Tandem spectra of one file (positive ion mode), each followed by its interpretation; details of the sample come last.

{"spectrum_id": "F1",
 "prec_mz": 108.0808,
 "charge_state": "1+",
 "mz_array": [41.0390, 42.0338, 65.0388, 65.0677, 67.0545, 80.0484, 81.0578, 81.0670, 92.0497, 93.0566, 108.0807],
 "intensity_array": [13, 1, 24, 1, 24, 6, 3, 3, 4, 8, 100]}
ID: C7H9N, seen as [M+H]+. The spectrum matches 2,6-Dimethylpyridine, c1cc(C)nc(C)c1 (MSI level 2). (Pyridines and derivatives).
Peaks:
- m/z 41.0390 C3H5+ (loss of C4H5N)
- m/z 42.0338 C2H4N+ (loss of C5H6)
- m/z 65.0388 C5H5+ (loss of C2H5N)
- m/z 67.0545 C5H7+ (loss of C2H3N)
- m/z 80.0484 C5H6N+ (loss of C2H4)
- m/z 92.0497 C6H6N+ (loss of CH4)
- m/z 93.0566 C6H7N+•
- m/z 108.0807 C7H10N+ precursor

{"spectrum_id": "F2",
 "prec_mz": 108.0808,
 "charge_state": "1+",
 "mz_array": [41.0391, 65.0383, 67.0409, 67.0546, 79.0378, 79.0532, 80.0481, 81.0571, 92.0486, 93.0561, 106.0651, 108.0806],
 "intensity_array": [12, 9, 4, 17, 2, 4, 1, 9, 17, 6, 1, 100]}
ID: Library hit: 2,6-Dimethylpyridine; C7H9N; [M+H]+; Cc1cccc(C)n1. Compound class: Organoheterocyclic compounds > Pyridines and derivatives.
Peaks:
- m/z 41.0391 C3H5+ (loss of C4H5N)
- m/z 65.0383 C5H5+ (loss of C2H5N)
- m/z 67.0546 C5H7+ (loss of C2H3N)
- m/z 79.0532 C6H7+ (loss of CH3N)
- m/z 92.0486 C6H6N+ (loss of CH4)
- m/z 93.0561 C6H7N+•
- m/z 108.0806 C7H10N+ precursor

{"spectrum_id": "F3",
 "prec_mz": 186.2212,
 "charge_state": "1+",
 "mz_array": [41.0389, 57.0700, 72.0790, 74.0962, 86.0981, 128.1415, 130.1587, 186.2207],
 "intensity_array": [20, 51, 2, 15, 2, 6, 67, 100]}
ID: Putatively Tributylamine (C12H27N, [M+H]+): CCCCN(CCCC)CCCC.
Peaks:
- m/z 57.0700 C4H9+ (piece *CCCC)
- m/z 74.0962 C4H12N+
- m/z 130.1587 C8H20N+ (piece *N(CCCC)CCCC)
- m/z 186.2207 C12H28N+ precursor

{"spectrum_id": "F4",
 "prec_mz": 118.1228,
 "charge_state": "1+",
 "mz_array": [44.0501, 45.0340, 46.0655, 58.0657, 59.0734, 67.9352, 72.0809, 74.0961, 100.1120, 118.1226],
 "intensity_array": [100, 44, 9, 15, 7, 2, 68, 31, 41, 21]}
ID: Neutral formula C6H15NO ([M+H]+); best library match N,N-Diethylethanolamine, SMILES CCN(CC)CCO. Compound class: Organic nitrogen compounds > Organonitrogen compounds.
Peaks:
- m/z 44.0501 C2H6N+ (loss of C4H10O)
- m/z 45.0340 C2H5O+ (loss of C4H11N)
- m/z 46.0655 C2H8N+ (loss of C4H8O)
- m/z 58.0657 C3H8N+ (loss of C3H8O)
- m/z 72.0809 C4H10N+ (loss of C2H6O)
- m/z 74.0961 C4H12N+ (loss of C2H4O)
- m/z 100.1120 C6H14N+ (loss of H2O)
- m/z 118.1226 C6H16NO+ precursor

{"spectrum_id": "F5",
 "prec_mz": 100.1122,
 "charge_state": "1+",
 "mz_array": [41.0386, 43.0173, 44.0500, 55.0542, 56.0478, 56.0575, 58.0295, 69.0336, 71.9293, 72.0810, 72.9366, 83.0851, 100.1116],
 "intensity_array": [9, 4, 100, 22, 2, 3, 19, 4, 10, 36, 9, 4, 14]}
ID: Likely formula C6H13N ([M+H]+, ion C6H14N+). (p = 0.97).
Peaks:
- m/z 41.0386 C3H5+ (loss of C3H9N)
- m/z 44.0500 C2H6N+ (loss of C4H8)
- m/z 55.0542 C4H7+ (loss of C2H7N)
- m/z 72.0810 C4H10N+ (loss of C2H4)
- m/z 83.0851 C6H11+ (loss of NH3)
- m/z 100.1116 C6H14N+ precursor
Chance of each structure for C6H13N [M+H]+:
- CC1CCCCN1: 0.13
- Cyclohexylamine, NC1CCCCC1: 0.06
- 2,5-dimethylpyrrolidine, CC1CCC(C)N1: 0.03
- other: 0.78

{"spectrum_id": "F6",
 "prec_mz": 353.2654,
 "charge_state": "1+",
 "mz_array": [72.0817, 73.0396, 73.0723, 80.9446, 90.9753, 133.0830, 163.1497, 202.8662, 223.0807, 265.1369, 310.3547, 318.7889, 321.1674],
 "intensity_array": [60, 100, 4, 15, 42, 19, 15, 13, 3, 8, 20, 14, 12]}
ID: Unknown.

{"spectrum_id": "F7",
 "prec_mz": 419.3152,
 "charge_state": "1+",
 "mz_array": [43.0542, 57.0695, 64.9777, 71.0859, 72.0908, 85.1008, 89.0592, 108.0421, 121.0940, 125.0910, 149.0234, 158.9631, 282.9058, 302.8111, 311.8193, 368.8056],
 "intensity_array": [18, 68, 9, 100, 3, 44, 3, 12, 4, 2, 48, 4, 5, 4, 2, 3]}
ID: Bis(3,5,5-trimethylhexyl) phthalate, C26H42O4, [M+H]+, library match (level 2). SMILES CC(CCOC(=O)c1ccccc1C(=O)OCCC(C)CC(C)(C)C)CC(C)(C)C Regioisomers cannot be ruled out by MS2.
Peaks:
- m/z 43.0542 C3H7+
- m/z 57.0695 C4H9+
- m/z 71.0859 C5H11+
- m/z 85.1008 C6H13+
- m/z 149.0234 C8H5O3+

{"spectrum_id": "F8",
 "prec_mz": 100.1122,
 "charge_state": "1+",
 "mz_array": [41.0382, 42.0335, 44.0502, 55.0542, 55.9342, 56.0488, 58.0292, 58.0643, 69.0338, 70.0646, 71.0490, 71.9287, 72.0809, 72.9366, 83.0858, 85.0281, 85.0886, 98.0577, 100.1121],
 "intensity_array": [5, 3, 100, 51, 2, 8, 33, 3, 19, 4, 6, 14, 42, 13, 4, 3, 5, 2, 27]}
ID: Likely formula C6H13N ([M+H]+, ion C6H14N+). (p = 0.97).
Peaks:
- m/z 41.0382 C3H5+ (loss of C3H9N)
- m/z 44.0502 C2H6N+ (loss of C4H8)
- m/z 55.0542 C4H7+ (loss of C2H7N)
- m/z 56.0488 C3H6N+ (loss of C3H8)
- m/z 72.0809 C4H10N+ (loss of C2H4)
- m/z 83.0858 C6H11+ (loss of NH3)
- m/z 100.1121 C6H14N+ precursor
Chance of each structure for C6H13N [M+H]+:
- CC1CCCCN1: 0.13
- Cyclohexylamine, NC1CCCCC1: 0.06
- 2,5-dimethylpyrrolidine, CC1CCC(C)N1: 0.03
- other: 0.78

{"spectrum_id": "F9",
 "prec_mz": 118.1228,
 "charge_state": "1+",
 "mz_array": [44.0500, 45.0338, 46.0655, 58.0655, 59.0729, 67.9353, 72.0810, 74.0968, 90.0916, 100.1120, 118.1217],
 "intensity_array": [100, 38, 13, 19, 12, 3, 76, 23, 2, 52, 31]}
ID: [M+H]+ of N,N-Diethylethanolamine (C6H15NO); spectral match. CCN(CC)CCO. (Organonitrogen compounds).
Peaks:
- m/z 44.0500 C2H6N+ (loss of C4H10O)
- m/z 45.0338 C2H5O+ (loss of C4H11N)
- m/z 46.0655 C2H8N+ (loss of C4H8O)
- m/z 58.0655 C3H8N+ (loss of C3H8O)
- m/z 72.0810 C4H10N+ (loss of C2H6O)
- m/z 74.0968 C4H12N+ (loss of C2H4O)
- m/z 100.1120 C6H14N+ (loss of H2O)
- m/z 118.1217 C6H16NO+ precursor

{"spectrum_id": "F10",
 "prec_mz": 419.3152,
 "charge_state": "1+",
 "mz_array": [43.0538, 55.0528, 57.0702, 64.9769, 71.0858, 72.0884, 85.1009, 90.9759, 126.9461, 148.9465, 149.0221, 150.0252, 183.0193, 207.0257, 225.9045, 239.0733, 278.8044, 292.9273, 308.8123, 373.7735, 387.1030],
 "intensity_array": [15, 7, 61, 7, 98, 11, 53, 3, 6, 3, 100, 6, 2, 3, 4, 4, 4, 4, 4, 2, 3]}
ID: Bis(3,5,5-trimethylhexyl) phthalate, C26H42O4, [M+H]+, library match (level 2). SMILES CC(CCOC(=O)c1ccccc1C(=O)OCCC(C)CC(C)(C)C)CC(C)(C)C The spectrum does not separate it from Maxacalcitol (C=C1C(=CC=C2CCCC3(C)C2CCC3C(C)OCCC(C)(C)O)CC(O)CC1O).
Peaks:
- m/z 43.0538 C3H7+
- m/z 57.0702 C4H9+
- m/z 71.0858 C5H11+
- m/z 85.1009 C6H13+
- m/z 149.0221 C8H5O3+

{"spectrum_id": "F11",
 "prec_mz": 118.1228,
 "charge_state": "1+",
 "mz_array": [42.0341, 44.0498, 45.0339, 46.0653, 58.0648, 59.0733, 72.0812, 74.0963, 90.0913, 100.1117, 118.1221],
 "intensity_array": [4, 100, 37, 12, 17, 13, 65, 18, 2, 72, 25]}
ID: C6H15NO, seen as [M+H]+. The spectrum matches N,N-Diethylethanolamine, CCN(CC)CCO (MSI level 2). Compound class: Organic nitrogen compounds > Organonitrogen compounds.
Peaks:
- m/z 44.0498 C2H6N+ (loss of C4H10O)
- m/z 45.0339 C2H5O+ (loss of C4H11N)
- m/z 46.0653 C2H8N+ (loss of C4H8O)
- m/z 58.0648 C3H8N+ (loss of C3H8O)
- m/z 72.0812 C4H10N+ (loss of C2H6O)
- m/z 74.0963 C4H12N+ (loss of C2H4O)
- m/z 100.1117 C6H14N+ (loss of H2O)
- m/z 118.1221 C6H16NO+ precursor

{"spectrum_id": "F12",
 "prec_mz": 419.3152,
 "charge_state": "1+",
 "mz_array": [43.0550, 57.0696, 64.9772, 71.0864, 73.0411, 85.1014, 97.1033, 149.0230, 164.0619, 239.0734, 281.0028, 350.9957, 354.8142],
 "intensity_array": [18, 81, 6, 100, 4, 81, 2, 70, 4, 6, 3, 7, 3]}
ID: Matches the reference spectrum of Bis(3,5,5-trimethylhexyl) phthalate. Formula C26H42O4, ion [M+H]+, structure CC(CCOC(=O)c1ccccc1C(=O)OCCC(C)CC(C)(C)C)CC(C)(C)C. Stereochemistry is not determined.
Peaks:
- m/z 43.0550 C3H7+
- m/z 57.0696 C4H9+
- m/z 71.0864 C5H11+
- m/z 85.1014 C6H13+
- m/z 149.0230 C8H5O3+

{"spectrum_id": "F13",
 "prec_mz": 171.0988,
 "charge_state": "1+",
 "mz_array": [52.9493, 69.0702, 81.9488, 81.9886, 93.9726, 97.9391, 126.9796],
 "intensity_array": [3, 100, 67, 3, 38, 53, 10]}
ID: No confident match or formula.

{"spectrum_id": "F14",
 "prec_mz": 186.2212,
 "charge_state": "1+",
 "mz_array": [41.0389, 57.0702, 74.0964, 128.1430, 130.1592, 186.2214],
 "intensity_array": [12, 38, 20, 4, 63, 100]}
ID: Ion formula C12H28N+; adduct and structure open. Likely class: Organonitrogen compounds. (p = 1.00).
Peaks:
- m/z 41.0389 C3H5+
- m/z 57.0702 C4H9+
- m/z 74.0964 C4H12N+
- m/z 128.1430 C8H18N+ (loss of C4H10)
- m/z 130.1592 C8H20N+ (loss of C4H8)
- m/z 186.2214 C12H28N+ precursor

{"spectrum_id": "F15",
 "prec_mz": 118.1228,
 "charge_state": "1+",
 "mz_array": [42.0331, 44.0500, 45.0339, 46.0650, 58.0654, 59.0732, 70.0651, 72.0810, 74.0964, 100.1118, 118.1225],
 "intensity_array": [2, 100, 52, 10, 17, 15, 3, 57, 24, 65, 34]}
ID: C6H15NO, seen as [M+H]+. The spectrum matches N,N-Diethylethanolamine, CCN(CC)CCO (MSI level 2). (Organic nitrogen compounds > Organonitrogen compounds).
Peaks:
- m/z 44.0500 C2H6N+ (loss of C4H10O)
- m/z 45.0339 C2H5O+ (loss of C4H11N)
- m/z 46.0650 C2H8N+ (loss of C4H8O)
- m/z 58.0654 C3H8N+ (loss of C3H8O)
- m/z 70.0651 C4H8N+ (loss of C2H8O)
- m/z 72.0810 C4H10N+ (loss of C2H6O)
- m/z 74.0964 C4H12N+ (loss of C2H4O)
- m/z 100.1118 C6H14N+ (loss of H2O)
- m/z 118.1225 C6H16NO+ precursor

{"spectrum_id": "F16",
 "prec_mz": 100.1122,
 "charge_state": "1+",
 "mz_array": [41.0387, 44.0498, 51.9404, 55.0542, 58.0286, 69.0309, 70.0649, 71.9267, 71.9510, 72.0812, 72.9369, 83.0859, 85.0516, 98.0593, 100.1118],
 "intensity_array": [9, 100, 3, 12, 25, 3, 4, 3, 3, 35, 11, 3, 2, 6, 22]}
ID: Likely formula C6H13N ([M+H]+, ion C6H14N+). (p = 0.97).
Peaks:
- m/z 41.0387 C3H5+ (loss of C3H9N)
- m/z 44.0498 C2H6N+ (loss of C4H8)
- m/z 55.0542 C4H7+ (loss of C2H7N)
- m/z 70.0649 C4H8N+ (loss of C2H6)
- m/z 72.0812 C4H10N+ (loss of C2H4)
- m/z 100.1118 C6H14N+ precursor
Chance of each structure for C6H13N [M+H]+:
- CC1CCCCN1: 0.13
- Cyclohexylamine, NC1CCCCC1: 0.06
- 2,5-dimethylpyrrolidine, CC1CCC(C)N1: 0.03
- other: 0.78

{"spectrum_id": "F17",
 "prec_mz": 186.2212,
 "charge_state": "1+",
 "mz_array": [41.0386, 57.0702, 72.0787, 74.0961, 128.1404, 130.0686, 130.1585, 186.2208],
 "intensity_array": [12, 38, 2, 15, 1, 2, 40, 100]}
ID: [M+H]+ of Tributylamine (C12H27N); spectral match. C(C)CCN(CCCC)CCCC.
Peaks:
- m/z 57.0702 C4H9+ (piece *CCCC)
- m/z 74.0961 C4H12N+
- m/z 130.1585 C8H20N+ (piece *N(CCCC)CCCC)
- m/z 186.2208 C12H28N+ precursor

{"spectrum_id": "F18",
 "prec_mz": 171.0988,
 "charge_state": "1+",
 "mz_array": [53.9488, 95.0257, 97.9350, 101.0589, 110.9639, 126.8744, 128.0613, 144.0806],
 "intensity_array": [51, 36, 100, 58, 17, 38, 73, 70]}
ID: No confident match or formula.

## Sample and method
Source: Homo sapiens
Instrument: 6545 Q-TOF LC/MS
Project: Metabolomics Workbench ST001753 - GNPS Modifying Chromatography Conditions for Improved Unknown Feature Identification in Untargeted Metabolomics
